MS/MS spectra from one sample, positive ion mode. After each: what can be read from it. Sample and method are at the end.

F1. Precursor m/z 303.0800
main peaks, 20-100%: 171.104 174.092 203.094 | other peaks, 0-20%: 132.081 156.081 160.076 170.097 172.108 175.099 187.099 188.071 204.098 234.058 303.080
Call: Likely formula C15H14N2O3S ([M+H]+, ion C15H15N2O3S+). Confidence 0.88. Eluted at 26.5 min.
Peak assignments: 132.081 = C9H10N+ loss of C6H5NO3S; 160.076 = C10H10NO+ loss of C5H5NO2S; 174.092 = C11H12NO+ loss of C4H3NO2S; 188.071 = C11H10NO2+ loss of C4H5NOS; 203.094 = C12H13NO2+•; 303.080 = C15H15N2O3S+ precursor

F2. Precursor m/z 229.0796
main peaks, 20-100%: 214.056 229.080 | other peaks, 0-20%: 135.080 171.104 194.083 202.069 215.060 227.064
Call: Likely formula C13H12N2S ([M+H]+, ion C13H13N2S+). Likely class: Naphthalenes. Confidence 0.95. Eluted at 26.7 min.
Peak assignments: 214.056 = C12H10N2S+•; 229.080 = C13H13N2S+ precursor
Chance of each structure for C13H12N2S [M+H]+: 0.10 [4-(dimethylamino)naphthalen-1-yl] thiocyanate, CN(C)c1ccc(SC#N)c2ccccc12; 0.90 something else

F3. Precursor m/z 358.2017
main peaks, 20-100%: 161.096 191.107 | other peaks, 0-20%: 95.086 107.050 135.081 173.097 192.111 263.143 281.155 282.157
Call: Neutral formula C21H24O4 ([M+NH4]+); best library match Bisphenol A diglycidyl ether, SMILES CC(C)(c1ccc(OCC2CO2)cc1)c1ccc(OCC2CO2)cc1. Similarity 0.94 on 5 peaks. Eluted at 27.0 min.
Peak assignments: 107.050 = C7H7O+; 135.081 = C9H11O+; 161.096 = C11H13O+ loss of C10H15NO3; 173.097 = C12H13O+ loss of C9H15NO3; 191.107 = C12H15O2+ loss of C9H13NO2; 281.155 = C19H21O2+ loss of C2H7NO2

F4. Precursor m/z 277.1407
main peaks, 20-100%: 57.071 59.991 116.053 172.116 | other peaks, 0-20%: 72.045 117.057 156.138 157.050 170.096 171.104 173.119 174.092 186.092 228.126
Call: Likely formula C12H24N2OS2 ([M+H]+, ion C12H25N2OS2+). Confidence 0.93. Eluted at 27.5 min.
Peak assignments: 57.071 = C4H9+; 59.991 = CH2NS+; 116.053 = C5H10NS+ loss of C7H15NOS; 172.116 = C9H18NS+ loss of C3H7NOS
Chance of each structure for C12H24N2OS2 [M+H]+: 0.10 CCCCN(CCCC)C(=S)SC(=O)N(C)C (in silico); 0.90 something else

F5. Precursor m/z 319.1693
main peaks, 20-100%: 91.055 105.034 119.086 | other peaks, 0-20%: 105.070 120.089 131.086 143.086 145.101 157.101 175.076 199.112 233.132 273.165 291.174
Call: Ion formula C22H23O2+; adduct and structure open. Confidence 0.92. Eluted at 28.0 min.
Peak assignments: 91.055 = C7H7+; 105.034 = C7H5O+; 105.070 = C8H9+; 119.086 = C9H11+; 145.101 = C11H13+ loss of C11H10O2; 157.101 = C12H13+ loss of C10H10O2; 175.076 = C11H11O2+ loss of C11H12

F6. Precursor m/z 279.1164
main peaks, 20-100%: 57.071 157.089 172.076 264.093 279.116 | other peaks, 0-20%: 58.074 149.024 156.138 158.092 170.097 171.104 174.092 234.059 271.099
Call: Likely formula C14H18N2O2S ([M+H]+, ion C14H19N2O2S+). Confidence 0.94. Eluted at 28.1 min.
Peak assignments: 57.071 = C4H9+; 157.089 = C11H11N+•; 172.076 = C11H10NO+ loss of C3H9NOS; 174.092 = C11H12NO+ loss of C3H7NOS; 234.059 = C12H12NO2S+ loss of C2H7N; 264.093 = C13H16N2O2S+•; 279.116 = C14H19N2O2S+ precursor
Chance of each structure for C14H18N2O2S [M+H]+: 0.21 5-(dimethylamino)-N,N-dimethylnaphthalene-1-sulfonamide, CN(C)c1cccc2c(S(=O)(=O)N(C)C)cccc12; 0.17 5-(dimethylamino)-N-ethylnaphthalene-1-sulfonamide, CCNS(=O)(=O)c1cccc2c(N(C)C)cccc12; 0.62 something else

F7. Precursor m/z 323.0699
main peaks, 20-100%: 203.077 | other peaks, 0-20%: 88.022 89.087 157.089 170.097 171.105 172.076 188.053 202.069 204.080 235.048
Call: Formula only (level 4): C14H14N2O5S, [M+H]+. Eluted at 29.8 min.
Peak assignments: 88.022 = C3H6NS+; 188.053 = C11H10NS+ loss of C3H5NO5; 202.069 = C12H12NS+ loss of C2H3NO5; 203.077 = C12H13NS+•

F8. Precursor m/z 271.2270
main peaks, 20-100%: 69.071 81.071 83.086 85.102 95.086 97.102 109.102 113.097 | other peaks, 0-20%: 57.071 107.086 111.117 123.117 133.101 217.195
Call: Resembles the [M+H]+ spectrum of FA 14:1 (m/z 227.2006); the precursor differs by +C2H4O. Ion C16H31O3+, neutral C16H30O3. The formula is firmer than the structure. Eluted at 30.6 min.
Peak assignments: 57.071 = C4H9+; 69.071 = C5H9+; 81.071 = C6H9+ loss of C10H22O3; 83.086 = C6H11+ loss of C10H20O3; 85.102 = C6H13+ loss of C10H18O3; 95.086 = C7H11+ loss of C9H20O3; 97.102 = C7H13+ loss of C9H18O3; 107.086 = C8H11+ loss of C8H20O3; 109.102 = C8H13+ loss of C8H18O3; 111.117 = C8H15+ loss of C8H16O3; 113.097 = C7H13O+ loss of C9H18O2; 123.117 = C9H15+ loss of C7H16O3

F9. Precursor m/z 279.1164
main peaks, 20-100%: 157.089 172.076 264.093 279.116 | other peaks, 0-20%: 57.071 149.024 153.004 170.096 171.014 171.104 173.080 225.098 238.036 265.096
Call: Likely formula C14H18N2O2S ([M+H]+, ion C14H19N2O2S+). Likely class: Naphthalenes. Confidence 0.98. Eluted at 30.8 min.
Peak assignments: 57.071 = C4H9+; 157.089 = C11H11N+•; 172.076 = C11H10NO+ loss of C3H9NOS; 264.093 = C13H16N2O2S+•; 279.116 = C14H19N2O2S+ precursor
Chance of each structure for C14H18N2O2S [M+H]+: 0.21 5-(dimethylamino)-N,N-dimethylnaphthalene-1-sulfonamide, CN(C)c1cccc2c(S(=O)(=O)N(C)C)cccc12; 0.17 5-(dimethylamino)-N-ethylnaphthalene-1-sulfonamide, CCNS(=O)(=O)c1cccc2c(N(C)C)cccc12; 0.62 something else

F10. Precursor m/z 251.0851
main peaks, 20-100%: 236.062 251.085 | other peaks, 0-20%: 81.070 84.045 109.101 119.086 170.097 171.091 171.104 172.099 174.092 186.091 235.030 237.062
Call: Ion formula C12H15N2O2S+; adduct and structure open. Possibly formed in the source. Confidence 0.99. Eluted at 30.8 min.
Peak assignments: 236.062 = C11H12N2O2S+•; 251.085 = C12H15N2O2S+ precursor

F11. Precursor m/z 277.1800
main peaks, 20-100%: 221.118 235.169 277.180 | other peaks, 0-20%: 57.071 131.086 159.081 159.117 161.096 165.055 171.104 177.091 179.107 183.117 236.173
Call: Ion formula C17H25O3+; adduct and structure open. Confidence 0.99. Eluted at 30.9 min.
Peak assignments: 57.071 = C4H9+; 159.081 = C11H11O+ loss of C6H14O2; 159.117 = C12H15+ loss of C5H10O3; 161.096 = C11H13O+ loss of C6H12O2; 165.055 = C9H9O3+ loss of C8H16; 177.091 = C11H13O2+ loss of C6H12O; 179.107 = C11H15O2+ loss of C6H10O; 183.117 = C14H15+ loss of C3H10O3; 221.118 = C13H17O3+ loss of C4H8; 235.169 = C15H23O2+ loss of C2H2O; 277.180 = C17H25O3+ precursor

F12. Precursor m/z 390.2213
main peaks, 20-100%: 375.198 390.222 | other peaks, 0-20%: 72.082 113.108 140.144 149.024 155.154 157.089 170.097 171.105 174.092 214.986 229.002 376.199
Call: Likely formula C21H31N3O2S ([M+H]+, ion C21H32N3O2S+). Confidence 0.90. Eluted at 31.8 min.
Peak assignments: 72.082 = C4H10N+; 113.108 = C6H13N2+; 140.144 = C9H18N+; 155.154 = C9H19N2+; 174.092 = C11H12NO+; 375.198 = C20H29N3O2S+•; 390.222 = C21H32N3O2S+ precursor

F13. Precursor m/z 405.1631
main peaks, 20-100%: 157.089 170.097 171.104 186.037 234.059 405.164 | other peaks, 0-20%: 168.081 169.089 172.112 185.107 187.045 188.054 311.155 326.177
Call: Likely formula C24H24N2O2S ([M+H]+, ion C24H25N2O2S+). Confidence 0.95. Eluted at 32.2 min.
Peak assignments: 157.089 = C11H11N+•; 168.081 = C12H10N+; 169.089 = C12H11N+•; 172.112 = C12H14N+; 185.107 = C12H13N2+; 186.037 = C11H8NS+; 188.054 = C11H10NS+; 234.059 = C12H12NO2S+ loss of C12H13N; 311.155 = C22H19N2+ loss of C2H6O2S; 405.164 = C24H25N2O2S+ precursor

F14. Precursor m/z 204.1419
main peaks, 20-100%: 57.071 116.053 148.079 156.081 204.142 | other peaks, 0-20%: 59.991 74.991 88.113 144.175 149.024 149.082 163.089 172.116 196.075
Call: Likely formula C10H21NOS ([M+H]+, ion C10H22NOS+). Confidence 0.98. Eluted at 32.8 min.
Peak assignments: 57.071 = C4H9+ loss of C6H13NOS; 59.991 = CH2NS+ loss of C9H20O; 74.991 = C2H3OS+ loss of C8H19N; 88.113 = C5H14N+ loss of C5H8OS; 116.053 = C5H10NS+ loss of C5H12O; 144.175 = C9H22N+ loss of COS; 148.079 = C6H14NOS+ loss of C4H8; 172.116 = C9H18NS+ loss of CH4O; 204.142 = C10H22NOS+ precursor
Chance of each structure for C10H21NOS [M+H]+: 0.52 O-methyl N,N-dibutylcarbamothioate, CCCCN(CCCC)C(=S)OC; 0.48 something else

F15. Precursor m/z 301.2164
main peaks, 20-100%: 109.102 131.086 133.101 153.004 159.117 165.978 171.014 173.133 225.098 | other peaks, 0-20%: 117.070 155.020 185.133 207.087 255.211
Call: Ion formula C20H29O2+; adduct and structure open. Confidence 1.00. Eluted at 34.3 min.
Peak assignments: 109.102 = C8H13+ loss of C12H16O2; 117.070 = C9H9+ loss of C11H20O2; 131.086 = C10H11+ loss of C10H18O2; 133.101 = C10H13+ loss of C10H16O2; 159.117 = C12H15+ loss of C8H14O2; 173.133 = C13H17+ loss of C7H12O2; 185.133 = C14H17+ loss of C6H12O2

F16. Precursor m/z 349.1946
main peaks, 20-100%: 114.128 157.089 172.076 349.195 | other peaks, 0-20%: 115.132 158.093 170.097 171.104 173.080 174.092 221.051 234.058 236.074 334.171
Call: Likely formula C19H28N2O2S ([M+H]+, ion C19H29N2O2S+). Likely class: Naphthalenes. Confidence 0.92. Eluted at 34.8 min.
Peak assignments: 114.128 = C7H16N+; 157.089 = C11H11N+•; 172.076 = C11H10NO+ loss of C8H19NOS; 174.092 = C11H12NO+ loss of C8H17NOS; 349.195 = C19H29N2O2S+ precursor
Chance of each structure for C19H28N2O2S [M+H]+: 0.14 CCCCN(CCC)S(=O)(=O)c1cccc2c(N(C)C)cccc12 (in silico); 0.06 5-(dimethylamino)-N-hexyl-N-methylnaphthalene-1-sulfonamide, CCCCCCN(C)S(=O)(=O)c1cccc2c(N(C)C)cccc12; 0.04 CCCCCCCNS(=O)(=O)c1cccc2c(N(C)C)cccc12 (in silico); 0.76 something else

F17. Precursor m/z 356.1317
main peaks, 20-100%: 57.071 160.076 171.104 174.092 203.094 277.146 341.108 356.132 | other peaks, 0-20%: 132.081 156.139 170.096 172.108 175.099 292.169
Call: Likely formula C20H21NO3S ([M+H]+, ion C20H22NO3S+). Likely class: Naphthalenes. Confidence 0.93. Eluted at 35.2 min.
Peak assignments: 57.071 = C4H9+; 132.081 = C9H10N+; 160.076 = C10H10NO+ loss of C10H12O2S; 174.092 = C11H12NO+ loss of C9H10O2S; 203.094 = C12H13NO2+•; 341.108 = C19H19NO3S+•; 356.132 = C20H22NO3S+ precursor

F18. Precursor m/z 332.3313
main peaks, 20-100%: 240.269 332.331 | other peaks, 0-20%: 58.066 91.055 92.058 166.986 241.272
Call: Benzyl-dimethyl-tetradecylammonium, CCCCCCCCCCCCCC[N+](C)(C)Cc1ccccc1 or a close isomer (C23H42N, [M]+). Likely class: Benzene and substituted derivatives. Confidence 0.95. Eluted at 36.9 min.
Peak assignments: 58.066 = C3H8N+; 91.055 = C7H7+; 240.269 = C16H34N+ loss of C7H8; 332.331 = C23H42N+ precursor
Chance of each structure for C23H42N [M]+: 0.95 Benzyl-dimethyl-tetradecylammonium, CCCCCCCCCCCCCC[N+](C)(C)Cc1ccccc1; 0.05 something else

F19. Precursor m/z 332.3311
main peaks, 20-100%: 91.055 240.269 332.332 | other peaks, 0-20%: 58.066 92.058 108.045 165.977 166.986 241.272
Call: Benzyl-dimethyl-tetradecylammonium, CCCCCCCCCCCCCC[N+](C)(C)Cc1ccccc1 or a close isomer (C23H42N, [M]+). Likely class: Benzene and substituted derivatives. Confidence 0.96. Eluted at 37.3 min.
Peak assignments: 58.066 = C3H8N+; 91.055 = C7H7+; 240.269 = C16H34N+ loss of C7H8; 332.332 = C23H42N+ precursor
Chance of each structure for C23H42N [M]+: 0.96 Benzyl-dimethyl-tetradecylammonium, CCCCCCCCCCCCCC[N+](C)(C)Cc1ccccc1; 0.04 something else

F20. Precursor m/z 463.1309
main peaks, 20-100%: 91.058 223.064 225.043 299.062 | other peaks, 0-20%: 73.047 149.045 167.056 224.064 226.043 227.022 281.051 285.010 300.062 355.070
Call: [M+H-2H2O]+ of C23H25F3N2O5S; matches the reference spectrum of CC1CN(c2ccc(OC(F)(F)F)cc2)CC(C)N1S(=O)(=O)c1cccc2c1CC(C(=O)O)C2. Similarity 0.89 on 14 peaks. Eluted at 37.4 min.
Peak assignments: 91.058 = C4H11S+; 299.062 = C16H13NO3S+•; 355.070 = C19H10F3N2O2+ loss of C4H12OS

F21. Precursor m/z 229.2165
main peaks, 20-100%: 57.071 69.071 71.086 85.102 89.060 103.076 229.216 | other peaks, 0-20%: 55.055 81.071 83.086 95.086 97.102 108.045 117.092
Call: Ion formula C14H29O2+; adduct and structure open. Confidence 1.00. Eluted at 39.7 min.
Peak assignments: 55.055 = C4H7+ loss of C10H22O2; 57.071 = C4H9+ loss of C10H20O2; 69.071 = C5H9+ loss of C9H20O2; 71.086 = C5H11+ loss of C9H18O2; 81.071 = C6H9+ loss of C8H20O2; 83.086 = C6H11+ loss of C8H18O2; 85.102 = C6H13+ loss of C8H16O2; 95.086 = C7H11+ loss of C7H18O2; 97.102 = C7H13+ loss of C7H16O2; 103.076 = C5H11O2+ loss of C9H18; 117.092 = C6H13O2+ loss of C8H16; 229.216 = C14H29O2+ precursor

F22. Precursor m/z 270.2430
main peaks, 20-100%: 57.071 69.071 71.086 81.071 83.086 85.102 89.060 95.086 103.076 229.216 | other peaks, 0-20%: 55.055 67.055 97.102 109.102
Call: Ion formula C16H32NO2+; adduct and structure open. Confidence 1.00. Eluted at 39.7 min.
Peak assignments: 55.055 = C4H7+; 57.071 = C4H9+; 67.055 = C5H7+; 69.071 = C5H9+; 71.086 = C5H11+ loss of C11H21NO2; 81.071 = C6H9+ loss of C10H23NO2; 83.086 = C6H11+ loss of C10H21NO2; 85.102 = C6H13+ loss of C10H19NO2; 95.086 = C7H11+ loss of C9H21NO2; 97.102 = C7H13+ loss of C9H19NO2; 103.076 = C5H11O2+ loss of C11H21N; 109.102 = C8H13+ loss of C8H19NO2; 229.216 = C14H29O2+ loss of C2H3N

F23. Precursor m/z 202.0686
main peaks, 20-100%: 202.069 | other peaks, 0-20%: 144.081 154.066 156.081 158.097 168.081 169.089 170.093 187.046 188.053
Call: Ion formula C12H12NS+; adduct and structure open. Confidence 1.00. Eluted at 41.2 min.
Peak assignments: 144.081 = C10H10N+ loss of C2H2S; 154.066 = C11H8N+ loss of CH4S; 156.081 = C11H10N+ loss of CH2S; 158.097 = C11H12N+ loss of CS; 168.081 = C12H10N+ loss of H2S; 169.089 = C12H11N+•; 187.046 = C11H9NS+•; 188.053 = C11H10NS+ loss of CH2; 202.069 = C12H12NS+ precursor

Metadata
Source given for the study: environmental samples
Sample: method: amino acid targeted analysis; material: fracking fluid
Project: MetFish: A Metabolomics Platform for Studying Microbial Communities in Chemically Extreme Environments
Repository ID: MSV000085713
